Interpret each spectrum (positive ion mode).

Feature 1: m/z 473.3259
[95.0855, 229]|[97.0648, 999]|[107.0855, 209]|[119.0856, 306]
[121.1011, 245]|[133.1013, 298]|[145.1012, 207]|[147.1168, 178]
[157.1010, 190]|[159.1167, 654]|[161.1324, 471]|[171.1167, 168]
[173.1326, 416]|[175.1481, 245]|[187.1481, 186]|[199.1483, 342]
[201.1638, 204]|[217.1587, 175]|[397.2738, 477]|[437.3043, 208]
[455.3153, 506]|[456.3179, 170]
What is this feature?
Ion formula C29H45O5+; adduct and structure open. (p = 1.00). RT 255 s.
Peak assignments: 95.0855: C7H11+ | 97.0648: C6H9O+ | 107.0855: C8H11+ | 119.0856: C9H11+ | 121.1011: C9H13+ | 133.1013: C10H13+ | 145.1012: C11H13+ | 147.1168: C11H15+ | 157.1010: C12H13+ | 159.1167: C12H15+ | 161.1324: C12H17+ | 171.1167: C13H15+ | 173.1326: C13H17+ | 175.1481: C13H19+ | 187.1481: C14H19+ | 199.1483: C15H19+ | 201.1638: C15H21+ | 217.1587: C15H21O+ | 397.2738: C26H37O3+ (loss of C3H8O2) | 437.3043: C29H41O3+ (loss of 2 H2O) | 455.3153: C29H43O4+ (loss of H2O)

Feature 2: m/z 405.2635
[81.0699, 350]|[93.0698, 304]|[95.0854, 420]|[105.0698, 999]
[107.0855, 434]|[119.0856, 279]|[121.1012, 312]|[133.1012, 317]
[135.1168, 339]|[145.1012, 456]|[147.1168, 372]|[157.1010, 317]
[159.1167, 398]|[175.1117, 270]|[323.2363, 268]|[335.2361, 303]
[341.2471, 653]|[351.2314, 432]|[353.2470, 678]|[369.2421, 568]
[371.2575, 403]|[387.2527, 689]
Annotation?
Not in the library, but it fragments like a known compound (COC(=O)CCC(C)C1CCC2C3C(=O)C(O)C4CC(O)CCC4(C)C3CCC12C) offset by -16.0313 = -CH4. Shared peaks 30, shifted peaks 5. Likely C24H36O5, observed as [M+H]+. The scaffold is a hypothesis. RT 255 s.
Peak assignments: 81.0699: C6H9+ | 93.0698: C7H9+ | 95.0854: C7H11+ | 105.0698: C8H9+ | 107.0855: C8H11+ | 119.0856: C9H11+ | 121.1012: C9H13+ | 133.1012: C10H13+ | 135.1168: C10H15+ | 145.1012: C11H13+ | 147.1168: C11H15+ | 157.1010: C12H13+ | 159.1167: C12H15+ | 175.1117: C12H15O+ | 341.2471: C23H33O2+ (loss of CH2O2 + H2O) | 351.2314: C24H31O2+ (loss of 3 H2O) | 369.2421: C24H33O3+ (loss of 2 H2O) | 387.2527: C24H35O4+ (loss of H2O)

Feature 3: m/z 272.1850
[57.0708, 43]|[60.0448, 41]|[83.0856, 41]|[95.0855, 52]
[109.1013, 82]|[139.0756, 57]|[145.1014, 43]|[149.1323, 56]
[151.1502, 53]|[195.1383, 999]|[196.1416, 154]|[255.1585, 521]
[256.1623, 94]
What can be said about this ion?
Ion formula C14H26NO4+; adduct and structure open. (p = 0.97). RT 255 s.
Peak assignments: 57.0708: C4H9+ | 83.0856: C6H11+ | 95.0855: C7H11+ | 109.1013: C8H13+ | 139.0756: C8H11O2+ | 145.1014: C11H13+ | 149.1323: C11H17+ | 195.1383: C12H19O2+ (loss of C2H7NO2) | 255.1585: C14H23O4+ (loss of NH3)

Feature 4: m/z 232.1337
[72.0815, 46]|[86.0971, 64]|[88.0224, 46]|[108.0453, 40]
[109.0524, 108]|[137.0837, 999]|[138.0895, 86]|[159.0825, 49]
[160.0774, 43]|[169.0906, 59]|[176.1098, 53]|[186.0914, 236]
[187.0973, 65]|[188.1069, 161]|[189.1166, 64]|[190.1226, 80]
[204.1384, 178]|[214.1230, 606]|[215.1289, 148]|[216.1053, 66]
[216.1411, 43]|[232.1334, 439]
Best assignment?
C14H18NO2+; most likely C14H17NO2 as [M+H]+. No structure assigned. (p = 0.93). RT 255 s.
Peak assignments: 72.0815: C4H10N+ | 86.0971: C5H12N+ | 108.0453: C6H6NO+ | 109.0524: C6H7NO+• | 137.0837: C8H11NO+• | 186.0914: C12H12NO+ (loss of C2H6O) | 188.1069: C12H14NO+ (loss of C2H4O) | 190.1226: C12H16NO+ (loss of C2H2O) | 204.1384: C13H18NO+ (loss of CO) | 214.1230: C14H16NO+ (loss of H2O) | 232.1334: C14H18NO2+ (precursor)
Chance of each structure for C14H17NO2 [M+H]+: 3-(4-ethoxyanilino)cyclohex-2-en-1-one, CCOc1ccc(NC2=CC(=O)CCC2)cc1: 10% | other: 90%

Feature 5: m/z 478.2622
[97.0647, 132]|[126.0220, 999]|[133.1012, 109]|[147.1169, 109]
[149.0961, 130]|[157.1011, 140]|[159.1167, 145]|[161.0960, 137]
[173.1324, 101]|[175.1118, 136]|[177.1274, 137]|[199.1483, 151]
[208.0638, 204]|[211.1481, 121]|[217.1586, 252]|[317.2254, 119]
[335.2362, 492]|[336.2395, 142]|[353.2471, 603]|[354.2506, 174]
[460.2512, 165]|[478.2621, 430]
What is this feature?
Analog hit: taurohyocholic acid | CC(CCC(=O)NCCS(=O)(=O)O)C1CCC2C3C(O)C(O)C4CC(O)CCC4(C)C3CCC12C | [M+H-2H2O]+ | delta -2.0157 | -H2. 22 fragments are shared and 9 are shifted. That gives C26H40NO5S+. The scaffold is a hypothesis. RT 256 s.
Peak assignments: 126.0220: C2H8NO3S+ | 133.1012: C10H13+ | 147.1169: C11H15+ | 157.1011: C12H13+ | 159.1167: C12H15+ | 161.0960: C11H13O+ | 173.1324: C13H17+ | 175.1118: C12H15O+ | 177.1274: C12H17O+ | 199.1483: C15H19+ | 208.0638: C7H14NO4S+ | 211.1481: C16H19+ | 317.2254: C24H29+ | 335.2362: C24H31O+ | 353.2471: C24H33O2+ | 460.2512: C26H38NO4S+ (loss of H2O) | 478.2621: C26H40NO5S+ (precursor)

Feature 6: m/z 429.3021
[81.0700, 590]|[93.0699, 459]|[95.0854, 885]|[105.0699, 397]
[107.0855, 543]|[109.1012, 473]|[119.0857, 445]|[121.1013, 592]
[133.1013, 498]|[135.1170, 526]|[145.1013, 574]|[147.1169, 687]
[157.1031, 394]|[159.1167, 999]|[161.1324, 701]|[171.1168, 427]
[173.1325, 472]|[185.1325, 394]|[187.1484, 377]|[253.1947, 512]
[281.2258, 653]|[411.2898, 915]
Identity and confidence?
Ion formula C27H41O4+; adduct and structure open. Class: Steroids and steroid derivatives. (p = 1.00). RT 257 s.
Peak assignments: 81.0700: C6H9+ | 93.0699: C7H9+ | 95.0854: C7H11+ | 105.0699: C8H9+ | 107.0855: C8H11+ | 109.1012: C8H13+ | 119.0857: C9H11+ | 121.1013: C9H13+ | 133.1013: C10H13+ | 135.1170: C10H15+ | 145.1013: C11H13+ | 147.1169: C11H15+ | 159.1167: C12H15+ | 161.1324: C12H17+ | 171.1168: C13H15+ | 173.1325: C13H17+ | 185.1325: C14H17+ | 187.1484: C14H19+ | 253.1947: C19H25+ | 281.2258: C21H29+ | 411.2898: C27H39O3+ (loss of H2O)

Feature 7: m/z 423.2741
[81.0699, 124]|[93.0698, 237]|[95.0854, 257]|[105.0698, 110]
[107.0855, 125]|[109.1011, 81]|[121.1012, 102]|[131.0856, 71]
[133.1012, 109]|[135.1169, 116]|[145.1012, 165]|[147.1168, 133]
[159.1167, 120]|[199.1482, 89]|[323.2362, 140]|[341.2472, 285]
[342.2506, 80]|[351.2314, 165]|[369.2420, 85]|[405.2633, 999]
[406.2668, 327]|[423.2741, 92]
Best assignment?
C24H39O6+; most likely C24H38O6 as [M+H]+. No structure assigned. (p = 0.95). RT 258 s.
Peak assignments: 81.0699: C6H9+ | 93.0698: C7H9+ | 95.0854: C7H11+ | 105.0698: C8H9+ | 107.0855: C8H11+ | 109.1011: C8H13+ | 121.1012: C9H13+ | 131.0856: C10H11+ | 133.1012: C10H13+ | 135.1169: C10H15+ | 145.1012: C11H13+ | 147.1168: C11H15+ | 159.1167: C12H15+ | 199.1482: C15H19+ | 323.2362: C23H31O+ | 341.2472: C23H33O2+ (loss of CH6O4) | 351.2314: C24H31O2+ (loss of H8O4) | 369.2420: C24H33O3+ (loss of 3 H2O) | 405.2633: C24H37O5+ (loss of H2O) | 423.2741: C24H39O6+ (precursor)

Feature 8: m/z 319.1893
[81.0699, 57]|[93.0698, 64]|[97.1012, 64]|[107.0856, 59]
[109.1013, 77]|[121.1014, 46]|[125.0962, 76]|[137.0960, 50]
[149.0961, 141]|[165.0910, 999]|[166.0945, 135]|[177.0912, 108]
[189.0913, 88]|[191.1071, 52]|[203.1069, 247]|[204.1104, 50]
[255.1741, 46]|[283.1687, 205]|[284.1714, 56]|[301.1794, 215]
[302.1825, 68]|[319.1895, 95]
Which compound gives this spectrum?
Ion formula C19H27O4+; adduct and structure open. (p = 1.00). RT 262 s.
Peak assignments: 81.0699: C6H9+ | 93.0698: C7H9+ | 97.1012: C7H13+ | 107.0856: C8H11+ | 109.1013: C8H13+ | 121.1014: C9H13+ | 125.0962: C8H13O+ | 137.0960: C9H13O+ | 149.0961: C10H13O+ | 165.0910: C10H13O2+ | 177.0912: C11H13O2+ | 189.0913: C12H13O2+ | 191.1071: C12H15O2+ | 203.1069: C13H15O2+ | 255.1741: C18H23O+ (loss of CH2O2 + H2O) | 283.1687: C19H23O2+ (loss of 2 H2O) | 301.1794: C19H25O3+ (loss of H2O) | 319.1895: C19H27O4+ (precursor)

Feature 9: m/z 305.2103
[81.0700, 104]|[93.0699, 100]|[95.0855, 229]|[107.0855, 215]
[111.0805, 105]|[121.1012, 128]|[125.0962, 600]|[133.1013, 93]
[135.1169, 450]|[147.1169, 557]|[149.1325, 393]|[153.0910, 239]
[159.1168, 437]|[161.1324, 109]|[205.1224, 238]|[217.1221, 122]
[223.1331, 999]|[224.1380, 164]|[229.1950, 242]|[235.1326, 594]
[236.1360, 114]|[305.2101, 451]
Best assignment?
Ion formula C19H29O3+; adduct and structure open. (p = 1.00). RT 263 s.
Peak assignments: 81.0700: C6H9+ | 93.0699: C7H9+ | 95.0855: C7H11+ | 107.0855: C8H11+ | 111.0805: C7H11O+ | 121.1012: C9H13+ | 125.0962: C8H13O+ | 133.1013: C10H13+ | 135.1169: C10H15+ | 147.1169: C11H15+ | 149.1325: C11H17+ | 153.0910: C9H13O2+ | 159.1168: C12H15+ | 161.1324: C12H17+ | 205.1224: C13H17O2+ | 217.1221: C14H17O2+ (loss of C5H12O) | 223.1331: C13H19O3+ (loss of C6H10) | 229.1950: C17H25+ (loss of C2H4O3) | 235.1326: C14H19O3+ (loss of C5H10) | 305.2101: C19H29O3+ (precursor)

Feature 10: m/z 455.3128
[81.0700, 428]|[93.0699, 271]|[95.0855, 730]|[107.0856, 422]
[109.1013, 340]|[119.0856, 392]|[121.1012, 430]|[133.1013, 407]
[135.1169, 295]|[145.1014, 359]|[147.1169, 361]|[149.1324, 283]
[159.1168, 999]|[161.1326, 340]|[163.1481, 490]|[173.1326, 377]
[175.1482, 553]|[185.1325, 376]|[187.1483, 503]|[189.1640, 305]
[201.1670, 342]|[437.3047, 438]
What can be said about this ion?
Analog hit: Asiatic Acid | CC1CCC2(C(=O)O)CCC3(C)C(=CCC4C5(C)CC(O)C(O)C(C)(CO)C5CCC43C)C2C1C | [M+H-H2O]+ | delta -16.0313 | -CH4. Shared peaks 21, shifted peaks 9. Ion formula C29H43O4+. The link is tentative. RT 264 s.
Peak assignments: 81.0700: C6H9+ | 93.0699: C7H9+ | 95.0855: C7H11+ | 107.0856: C8H11+ | 109.1013: C8H13+ | 119.0856: C9H11+ | 121.1012: C9H13+ | 133.1013: C10H13+ | 135.1169: C10H15+ | 145.1014: C11H13+ | 147.1169: C11H15+ | 149.1324: C11H17+ | 159.1168: C12H15+ | 161.1326: C12H17+ | 163.1481: C12H19+ | 173.1326: C13H17+ | 175.1482: C13H19+ | 185.1325: C14H17+ | 187.1483: C14H19+ | 189.1640: C14H21+ | 437.3047: C29H41O3+ (loss of H2O)

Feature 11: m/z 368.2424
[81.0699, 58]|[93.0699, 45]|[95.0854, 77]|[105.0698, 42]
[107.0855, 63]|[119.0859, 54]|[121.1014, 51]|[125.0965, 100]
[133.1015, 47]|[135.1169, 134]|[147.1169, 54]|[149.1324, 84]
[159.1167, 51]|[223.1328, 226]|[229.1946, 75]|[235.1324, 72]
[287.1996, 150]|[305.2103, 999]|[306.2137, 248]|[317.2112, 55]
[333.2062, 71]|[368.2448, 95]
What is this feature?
C20H34NO5+; most likely C20H30O5 as [M+NH4]+. No structure assigned. (p = 0.98). RT 264 s.
Peak assignments: 81.0699: C6H9+ | 93.0699: C7H9+ | 95.0854: C7H11+ | 105.0698: C8H9+ | 107.0855: C8H11+ | 119.0859: C9H11+ | 121.1014: C9H13+ | 125.0965: C8H13O+ | 133.1015: C10H13+ | 135.1169: C10H15+ | 147.1169: C11H15+ | 149.1324: C11H17+ | 159.1167: C12H15+ | 223.1328: C13H19O3+ | 229.1946: C17H25+ | 235.1324: C14H19O3+ | 287.1996: C19H27O2+ (loss of CH7NO3) | 305.2103: C19H29O3+ (loss of CH5NO2) | 333.2062: C20H29O4+ (loss of H2O + NH3) | 368.2448: C20H34NO5+ (precursor)

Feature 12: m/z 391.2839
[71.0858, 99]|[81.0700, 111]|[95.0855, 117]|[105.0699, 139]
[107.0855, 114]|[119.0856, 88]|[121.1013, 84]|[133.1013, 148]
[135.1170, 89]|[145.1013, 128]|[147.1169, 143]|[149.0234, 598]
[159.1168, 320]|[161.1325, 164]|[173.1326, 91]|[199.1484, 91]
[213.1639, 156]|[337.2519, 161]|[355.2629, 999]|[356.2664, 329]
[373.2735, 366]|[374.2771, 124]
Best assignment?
Ion formula C24H39O4+; adduct and structure open. Class: Steroids and steroid derivatives. (p = 1.00). RT 265 s.
Peak assignments: 71.0858: C5H11+ | 81.0700: C6H9+ | 95.0855: C7H11+ | 105.0699: C8H9+ | 107.0855: C8H11+ | 119.0856: C9H11+ | 121.1013: C9H13+ | 133.1013: C10H13+ | 135.1170: C10H15+ | 145.1013: C11H13+ | 147.1169: C11H15+ | 149.0234: C8H5O3+ | 159.1168: C12H15+ | 161.1325: C12H17+ | 173.1326: C13H17+ | 199.1484: C15H19+ | 213.1639: C16H21+ | 337.2519: C24H33O+ (loss of 3 H2O) | 355.2629: C24H35O2+ (loss of 2 H2O) | 373.2735: C24H37O3+ (loss of H2O)

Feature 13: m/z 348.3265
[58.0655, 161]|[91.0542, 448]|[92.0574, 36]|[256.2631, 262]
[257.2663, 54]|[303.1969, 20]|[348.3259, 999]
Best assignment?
C23H42NO+; most likely C23H42NO as [M]+. No structure assigned. Class: Benzene and substituted derivatives. (p = 0.94). RT 265 s.
Peak assignments: 58.0655: C3H8N+ | 91.0542: C7H7+ | 256.2631: C16H34NO+ (loss of C7H8) | 348.3259: C23H42NO+ (precursor)
Chance of each structure for C23H42NO [M]+: C[N+](C)(CCCCCCCCCCCCCCO)Cc1ccccc1 (in silico): 18% | other: 82%

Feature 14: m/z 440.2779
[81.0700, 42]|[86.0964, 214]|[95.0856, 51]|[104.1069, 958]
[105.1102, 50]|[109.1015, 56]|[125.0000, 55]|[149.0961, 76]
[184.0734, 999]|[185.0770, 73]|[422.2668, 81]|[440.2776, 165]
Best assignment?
Lipid: LPC 12:0 (C20H42NO7P, [M+H]+). Branching and the place of the chain on the backbone are not determined. RT 267 s.
Peak assignments: 81.0700: C6H9+ | 86.0964: C5H12N+ | 95.0856: C7H11+ | 104.1069: C5H14NO+ | 109.1015: C8H13+ | 125.0000: C2H6O4P+ | 149.0961: C10H13O+ | 184.0734: C5H15NO4P+ | 422.2668: C20H41NO6P+ (loss of H2O) | 440.2776: C20H43NO7P+ (precursor)

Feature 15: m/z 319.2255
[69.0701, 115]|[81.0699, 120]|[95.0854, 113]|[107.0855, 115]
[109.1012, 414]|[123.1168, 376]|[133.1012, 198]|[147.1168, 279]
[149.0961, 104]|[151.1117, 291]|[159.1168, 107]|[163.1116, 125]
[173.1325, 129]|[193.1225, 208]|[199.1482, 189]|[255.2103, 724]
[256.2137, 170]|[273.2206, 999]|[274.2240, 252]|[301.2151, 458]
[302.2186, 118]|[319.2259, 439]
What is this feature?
Ion formula C20H31O3+; adduct and structure open. Class: Prenol lipids. (p = 1.00). RT 267 s.
Peak assignments: 69.0701: C5H9+ | 81.0699: C6H9+ | 95.0854: C7H11+ | 107.0855: C8H11+ | 109.1012: C8H13+ | 123.1168: C9H15+ | 133.1012: C10H13+ | 147.1168: C11H15+ | 149.0961: C10H13O+ | 151.1117: C10H15O+ | 159.1168: C12H15+ | 163.1116: C11H15O+ | 173.1325: C13H17+ | 193.1225: C12H17O2+ | 199.1482: C15H19+ | 255.2103: C19H27+ (loss of CH2O2 + H2O) | 273.2206: C19H29O+ (loss of CH2O2) | 301.2151: C20H29O2+ (loss of H2O) | 319.2259: C20H31O3+ (precursor)

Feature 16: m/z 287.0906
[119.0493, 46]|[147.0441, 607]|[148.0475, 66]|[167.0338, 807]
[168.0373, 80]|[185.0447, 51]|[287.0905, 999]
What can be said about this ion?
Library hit: Sakuranetin; C16H14O5; [M+H]+; COc1cc(O)c2c(c1)OC(c1ccc(O)cc1)CC2=O. (Phenylpropanoids and polyketides > Flavonoids). RT 268 s.
Peak assignments: 119.0493: C8H7O+ | 147.0441: C9H7O2+ | 167.0338: C8H7O4+ | 287.0905: C16H15O5+ (precursor)

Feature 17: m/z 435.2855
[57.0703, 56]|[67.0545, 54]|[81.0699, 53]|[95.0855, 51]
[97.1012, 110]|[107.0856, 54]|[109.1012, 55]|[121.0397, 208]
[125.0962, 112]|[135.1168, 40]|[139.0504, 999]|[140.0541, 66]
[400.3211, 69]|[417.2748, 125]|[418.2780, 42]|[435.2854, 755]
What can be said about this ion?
C24H39N2O5+; most likely C24H38N2O5 as [M+H]+. No structure assigned. (p = 0.91). RT 268 s.
Peak assignments: 57.0703: C4H9+ | 67.0545: C5H7+ | 81.0699: C6H9+ | 95.0855: C7H11+ | 97.1012: C7H13+ | 107.0856: C8H11+ | 109.1012: C8H13+ | 121.0397: C6H5N2O+ | 125.0962: C8H13O+ | 135.1168: C10H15+ | 139.0504: C6H7N2O2+ | 417.2748: C24H37N2O4+ (loss of H2O) | 435.2854: C24H39N2O5+ (precursor)

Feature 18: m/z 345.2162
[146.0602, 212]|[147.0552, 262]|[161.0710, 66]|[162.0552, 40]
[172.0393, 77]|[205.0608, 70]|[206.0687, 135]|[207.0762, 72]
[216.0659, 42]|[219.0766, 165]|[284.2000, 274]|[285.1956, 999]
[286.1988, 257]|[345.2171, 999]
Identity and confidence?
C20H29N2O3+; most likely C20H28N2O3 as [M+H]+. No structure assigned. (p = 0.86). RT 269 s.
Peak assignments: 146.0602: C9H8NO+ | 147.0552: C8H7N2O+ | 161.0710: C9H9N2O+ | 162.0552: C9H8NO2+ | 172.0393: C10H6NO2+ | 205.0608: C10H9N2O3+ | 206.0687: C10H10N2O3+• | 207.0762: C10H11N2O3+ | 216.0659: C12H10NO3+ | 219.0766: C11H11N2O3+ | 284.2000: C19H26NO+ (loss of CH3NO2) | 285.1956: C18H25N2O+ (loss of C2H4O2) | 345.2171: C20H29N2O3+ (precursor)

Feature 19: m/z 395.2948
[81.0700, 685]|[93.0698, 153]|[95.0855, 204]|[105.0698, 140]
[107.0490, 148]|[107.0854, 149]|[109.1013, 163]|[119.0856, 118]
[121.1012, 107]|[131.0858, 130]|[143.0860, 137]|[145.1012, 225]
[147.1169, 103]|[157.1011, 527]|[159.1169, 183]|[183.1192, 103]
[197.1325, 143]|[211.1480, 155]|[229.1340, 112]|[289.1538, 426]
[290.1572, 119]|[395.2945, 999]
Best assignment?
Ion formula C27H39O2+; adduct and structure open. Class: Steroids and steroid derivatives. (p = 0.97). RT 269 s.
Peak assignments: 81.0700: C6H9+ | 93.0698: C7H9+ | 95.0855: C7H11+ | 105.0698: C8H9+ | 107.0490: C7H7O+ | 107.0854: C8H11+ | 109.1013: C8H13+ | 119.0856: C9H11+ | 121.1012: C9H13+ | 131.0858: C10H11+ | 143.0860: C11H11+ | 145.1012: C11H13+ | 147.1169: C11H15+ | 157.1011: C12H13+ | 159.1169: C12H15+ | 197.1325: C15H17+ | 211.1480: C16H19+ | 395.2945: C27H39O2+ (precursor)
Chance of each structure for C27H40O3 [M+H-H2O]+: Calcipotriol, C=C1C(=CC=C2CCCC3(C)C2CCC3C(C)C=CC(O)C2CC2)CC(O)CC1O: 14% | other: 86%

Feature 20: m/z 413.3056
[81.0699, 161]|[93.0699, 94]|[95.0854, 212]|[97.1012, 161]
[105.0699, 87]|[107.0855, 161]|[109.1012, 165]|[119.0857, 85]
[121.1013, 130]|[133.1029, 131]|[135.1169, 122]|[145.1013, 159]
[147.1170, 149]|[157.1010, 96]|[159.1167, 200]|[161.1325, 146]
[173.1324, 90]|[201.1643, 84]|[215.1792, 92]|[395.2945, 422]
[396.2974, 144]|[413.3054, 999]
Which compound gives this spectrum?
Ion formula C27H41O3+; adduct and structure open. Class: Steroids and steroid derivatives. (p = 1.00). RT 270 s.
Peak assignments: 81.0699: C6H9+ | 93.0699: C7H9+ | 95.0854: C7H11+ | 97.1012: C7H13+ | 105.0699: C8H9+ | 107.0855: C8H11+ | 109.1012: C8H13+ | 119.0857: C9H11+ | 121.1013: C9H13+ | 135.1169: C10H15+ | 145.1013: C11H13+ | 147.1170: C11H15+ | 157.1010: C12H13+ | 159.1167: C12H15+ | 161.1325: C12H17+ | 173.1324: C13H17+ | 201.1643: C15H21+ | 215.1792: C16H23+ | 395.2945: C27H39O2+ (loss of H2O) | 413.3054: C27H41O3+ (precursor)

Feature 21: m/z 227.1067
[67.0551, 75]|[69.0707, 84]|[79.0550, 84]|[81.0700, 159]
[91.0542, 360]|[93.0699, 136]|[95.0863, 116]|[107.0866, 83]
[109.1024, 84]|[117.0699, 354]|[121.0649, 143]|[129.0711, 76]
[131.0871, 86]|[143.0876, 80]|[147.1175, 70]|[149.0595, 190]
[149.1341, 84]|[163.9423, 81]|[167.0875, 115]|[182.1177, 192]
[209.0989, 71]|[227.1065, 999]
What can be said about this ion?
Ion formula C15H15O2+; adduct and structure open. (p = 1.00). RT 271 s.
Peak assignments: 67.0551: C5H7+ | 69.0707: C5H9+ | 79.0550: C6H7+ | 81.0700: C6H9+ | 91.0542: C7H7+ | 93.0699: C7H9+ | 95.0863: C7H11+ | 107.0866: C8H11+ | 117.0699: C9H9+ | 121.0649: C8H9O+ | 149.0595: C9H9O2+ (loss of C6H6) | 227.1065: C15H15O2+ (precursor)
Chance of each structure for C15H14O2 [M+H]+: Pinosylvin methyl ether, COc1cc(O)cc(C=Cc2ccccc2)c1: 27% | other: 73%

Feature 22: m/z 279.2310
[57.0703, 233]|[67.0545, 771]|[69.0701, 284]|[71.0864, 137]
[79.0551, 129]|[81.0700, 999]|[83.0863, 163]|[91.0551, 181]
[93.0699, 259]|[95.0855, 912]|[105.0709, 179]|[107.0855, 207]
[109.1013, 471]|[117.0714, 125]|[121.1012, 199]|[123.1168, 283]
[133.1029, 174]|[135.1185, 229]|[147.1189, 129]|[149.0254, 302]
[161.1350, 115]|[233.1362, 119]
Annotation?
Ion formula C18H31O2+; adduct and structure open. Class: Fatty Acyls. (p = 1.00). RT 271 s.
Peak assignments: 57.0703: C4H9+ | 67.0545: C5H7+ | 69.0701: C5H9+ | 71.0864: C5H11+ | 79.0551: C6H7+ | 81.0700: C6H9+ | 83.0863: C6H11+ | 91.0551: C7H7+ | 93.0699: C7H9+ | 95.0855: C7H11+ | 105.0709: C8H9+ | 107.0855: C8H11+ | 109.1013: C8H13+ | 121.1012: C9H13+ | 123.1168: C9H15+

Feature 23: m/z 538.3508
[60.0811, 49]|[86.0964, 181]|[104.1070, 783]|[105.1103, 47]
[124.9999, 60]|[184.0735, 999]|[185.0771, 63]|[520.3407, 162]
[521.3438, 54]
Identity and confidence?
[M+H]+ of LPC 18:1;O, C26H52NO8P. (p = 0.91). RT 271 s.
Peak assignments: 60.0811: C3H10N+ | 86.0964: C5H12N+ | 104.1070: C5H14NO+ | 124.9999: C2H6O4P+ | 184.0735: C5H15NO4P+ | 520.3407: C26H51NO7P+ (loss of H2O)

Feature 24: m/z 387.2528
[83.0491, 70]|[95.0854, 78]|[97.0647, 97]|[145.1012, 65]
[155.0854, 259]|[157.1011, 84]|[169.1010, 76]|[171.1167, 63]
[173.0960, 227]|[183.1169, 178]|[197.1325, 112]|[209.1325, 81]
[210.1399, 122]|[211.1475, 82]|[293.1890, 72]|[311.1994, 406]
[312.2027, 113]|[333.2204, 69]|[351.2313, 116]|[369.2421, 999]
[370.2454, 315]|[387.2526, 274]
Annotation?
Ion formula C24H35O4+; adduct and structure open. Class: Steroids and steroid derivatives. (p = 1.00). RT 272 s.
Peak assignments: 83.0491: C5H7O+ | 95.0854: C7H11+ | 97.0647: C6H9O+ | 145.1012: C11H13+ | 155.0854: C12H11+ | 157.1011: C12H13+ | 169.1010: C13H13+ | 171.1167: C13H15+ | 173.0960: C12H13O+ | 183.1169: C14H15+ | 197.1325: C15H17+ | 209.1325: C16H17+ | 210.1399: C16H18+• | 211.1475: C16H19+ | 293.1890: C21H25O+ (loss of C3H10O3) | 311.1994: C21H27O2+ (loss of C3H8O2) | 333.2204: C24H29O+ (loss of 3 H2O) | 351.2313: C24H31O2+ (loss of 2 H2O) | 369.2421: C24H33O3+ (loss of H2O) | 387.2526: C24H35O4+ (precursor)
Chance of each structure: 12alpha-hydroxy-3-oxochola-4,6-dien-24-oate, CC(CCC(=O)O)C1CCC2C3C=CC4=CC(=O)CCC4(C)C3CC(O)C12C as [M+H]+: 30% | 7alpha,12alpha-dihydroxy-3-oxochol-4-en-24-oate, CC(CCC(=O)O)C1CCC2C3C(O)CC4=CC(=O)CCC4(C)C3CC(O)C12C as [M+H-H2O]+: 5% | other: 65%

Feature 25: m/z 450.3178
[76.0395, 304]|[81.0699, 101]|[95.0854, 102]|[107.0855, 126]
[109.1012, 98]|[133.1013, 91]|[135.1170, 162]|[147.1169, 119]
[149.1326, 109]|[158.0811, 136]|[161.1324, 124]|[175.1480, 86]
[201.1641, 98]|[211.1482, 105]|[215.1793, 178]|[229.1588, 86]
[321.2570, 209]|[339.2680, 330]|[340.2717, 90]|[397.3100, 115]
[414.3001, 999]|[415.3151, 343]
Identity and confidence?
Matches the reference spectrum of Glycoursodeoxycholic acid. Formula C26H43NO5, ion [M+H]+, structure CC(CCC(=O)NCC(=O)O)C1CCC2C3C(O)CC4CC(O)CCC4(C)C3CCC12C. Could also be glycodeoxycholic acid (CC(CCC(=O)NCC(=O)O)C1CCC2C3CCC4CC(O)CCC4(C)C3CC(O)C12C). (Lipids and lipid-like molecules / Steroids and steroid derivatives). RT 272 s.
Peak assignments: 76.0395: C2H6NO2+ | 81.0699: C6H9+ | 95.0854: C7H11+ | 107.0855: C8H11+ | 109.1012: C8H13+ | 133.1013: C10H13+ | 135.1170: C10H15+ | 147.1169: C11H15+ | 149.1326: C11H17+ | 158.0811: C7H12NO3+ | 161.1324: C12H17+ | 175.1480: C13H19+ | 201.1641: C15H21+ | 211.1482: C16H19+ | 215.1793: C16H23+ | 229.1588: C16H21O+ | 321.2570: C24H33+ | 339.2680: C24H35O+ | 414.3001: C26H40NO3+ (loss of 2 H2O)

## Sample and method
Organism or sample type: Mus musculus
Acquired on: Q-Exactive
Preparation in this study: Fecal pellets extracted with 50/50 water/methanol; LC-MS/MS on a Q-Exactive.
Latitude and longitude as deposited: 32.84 N, 117.26 W
Medium: high-fat diet
Extract: 50/50 water/methanol
Time: collection 13
Cage: 7
Dose: 6 weeks
Genotype: LDLR knockout
Setting: On counter
Material: feces
Treatment: room air control
Project: Mouse Fecal Metabolites
